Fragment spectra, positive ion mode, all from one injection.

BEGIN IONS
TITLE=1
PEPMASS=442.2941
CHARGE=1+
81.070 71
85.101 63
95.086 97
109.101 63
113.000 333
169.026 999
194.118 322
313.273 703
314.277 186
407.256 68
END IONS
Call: The ion is C20H45NO7P+. Likely class: Glycerophospholipids. (p = 0.95). RT = 326 s.
Peak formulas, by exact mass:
  m/z 81.070 C6H9+
  m/z 85.101 C6H13+
  m/z 95.086 C7H11+
  m/z 109.101 C8H13+
  m/z 113.000 CH6O4P+
  m/z 169.026 C4H10O5P+
  m/z 194.118 C11H16NO2+
  m/z 313.273 C19H37O3+ loss of CH8NO4P
  m/z 407.256 C20H40O6P+ loss of H2O + NH3

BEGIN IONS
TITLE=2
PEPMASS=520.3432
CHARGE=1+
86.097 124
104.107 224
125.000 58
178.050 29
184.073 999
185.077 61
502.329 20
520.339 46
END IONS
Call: Lipid LPC 18:2 (C26H50NO7P, [M+H]+), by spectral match. Compound class: lysophosphatidylcholine. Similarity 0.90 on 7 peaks. RT = 306 s.
Peak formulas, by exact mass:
  m/z 86.097 C5H12N+
  m/z 104.107 C5H14NO+
  m/z 125.000 C2H6O4P+
  m/z 184.073 C5H15NO4P+
  m/z 502.329 C26H49NO6P+ loss of H2O
  m/z 520.339 C26H51NO7P+ precursor

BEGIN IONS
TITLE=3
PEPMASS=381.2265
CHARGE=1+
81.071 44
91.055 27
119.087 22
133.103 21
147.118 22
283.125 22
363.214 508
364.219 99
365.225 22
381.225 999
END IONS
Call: Formula only (level 4): C21H32O6, [M+H]+. RT = 257 s.
Peak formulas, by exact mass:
  m/z 81.071 C6H9+
  m/z 91.055 C7H7+
  m/z 119.087 C9H11+
  m/z 363.214 C21H31O5+ loss of H2O
  m/z 381.225 C21H33O6+ precursor

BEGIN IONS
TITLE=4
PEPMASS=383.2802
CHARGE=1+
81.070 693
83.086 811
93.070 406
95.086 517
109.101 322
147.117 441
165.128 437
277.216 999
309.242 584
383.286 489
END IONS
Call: The ion is C22H39O5+. (p = 0.99). RT = 275 s.
Peak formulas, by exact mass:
  m/z 81.070 C6H9+
  m/z 83.086 C6H11+
  m/z 93.070 C7H9+
  m/z 95.086 C7H11+
  m/z 109.101 C8H13+
  m/z 147.117 C11H15+
  m/z 165.128 C11H17O+
  m/z 277.216 C18H29O2+ loss of C4H10O3
  m/z 309.242 C19H33O3+ loss of C3H6O2

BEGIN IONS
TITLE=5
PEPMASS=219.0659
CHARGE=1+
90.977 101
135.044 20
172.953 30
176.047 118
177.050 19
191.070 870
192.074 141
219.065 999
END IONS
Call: Likely formula C12H10O4 ([M+H]+, ion C12H11O4+). (p = 0.97). RT = 197 s.
Peak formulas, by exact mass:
  m/z 176.047 C10H8O3+•
  m/z 191.070 C11H11O3+ loss of CO
  m/z 219.065 C12H11O4+ precursor
Chance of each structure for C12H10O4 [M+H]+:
  4-hydroxy-7-methoxy-3-methylnaphthalene-1,2-dione, COc1ccc2c(c1)C(=O)C(=O)C(C)=C2O, p=9%
  5-hydroxy-2-methoxy-7-methylnaphthalene-1,4-dione, COC1=CC(=O)c2c(O)cc(C)cc2C1=O, p=5%
  8-Hydroxy-2-methoxy-6-methyl-1,4-naphthoquinone, COC1=CC(=O)c2cc(C)cc(O)c2C1=O, p=4%
  not listed, p=82%

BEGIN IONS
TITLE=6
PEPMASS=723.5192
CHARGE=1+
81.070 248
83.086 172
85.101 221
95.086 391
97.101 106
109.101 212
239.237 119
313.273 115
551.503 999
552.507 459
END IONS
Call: Tentative composition C38H76O10P+. RT = 322 s.
Peak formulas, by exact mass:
  m/z 81.070 C6H9+
  m/z 83.086 C6H11+
  m/z 85.101 C6H13+
  m/z 95.086 C7H11+
  m/z 97.101 C7H13+
  m/z 109.101 C8H13+
  m/z 239.237 C16H31O+
  m/z 313.273 C19H37O3+
  m/z 551.503 C35H67O4+ loss of C3H9O6P

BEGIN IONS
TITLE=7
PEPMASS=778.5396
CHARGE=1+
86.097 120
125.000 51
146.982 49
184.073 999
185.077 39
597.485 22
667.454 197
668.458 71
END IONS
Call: Likely formula C44H76NO8P ([M+H]+, ion C44H77NO8P+). (p = 0.94). RT = 341 s.
Peak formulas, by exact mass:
  m/z 86.097 C5H12N+
  m/z 125.000 C2H6O4P+
  m/z 184.073 C5H15NO4P+

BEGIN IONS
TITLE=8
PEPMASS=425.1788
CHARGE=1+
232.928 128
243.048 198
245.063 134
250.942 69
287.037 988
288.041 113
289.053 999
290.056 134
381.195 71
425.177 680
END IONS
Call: Likely formula C19H30O9 ([M+Na]+, ion C19H30NaO9+). (p = 0.96). RT = 214 s.
Peak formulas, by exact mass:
  m/z 243.048 C8H12NaO7+ loss of C11H18O2
  m/z 245.063 C8H14NaO7+ loss of C11H16O2
  m/z 287.037 C9H12NaO9+ loss of C10H18
  m/z 289.053 C9H14NaO9+ loss of C10H16
  m/z 425.177 C19H30NaO9+ precursor
Chance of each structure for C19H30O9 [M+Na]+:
  C=CC(C)(CCC=C(C)C)OC1OC(COC(=O)CC(=O)O)C(O)C(O)C1O, p=49%
  CC(C)=CCCC(C)=CCOC1OC(COC(=O)CC(=O)O)C(O)C(O)C1O, p=18%
  not listed, p=33%

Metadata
Organism: Zea mays
Instrument: Q-Exactive
Study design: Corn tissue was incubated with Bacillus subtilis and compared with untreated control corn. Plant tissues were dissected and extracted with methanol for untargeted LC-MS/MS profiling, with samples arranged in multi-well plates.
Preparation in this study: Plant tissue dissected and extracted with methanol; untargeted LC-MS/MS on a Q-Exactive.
Extract: methanol
Material: corn plant tissue
Treatment: untreated control
Title: Corn-Bacillus Interaction V
Tags: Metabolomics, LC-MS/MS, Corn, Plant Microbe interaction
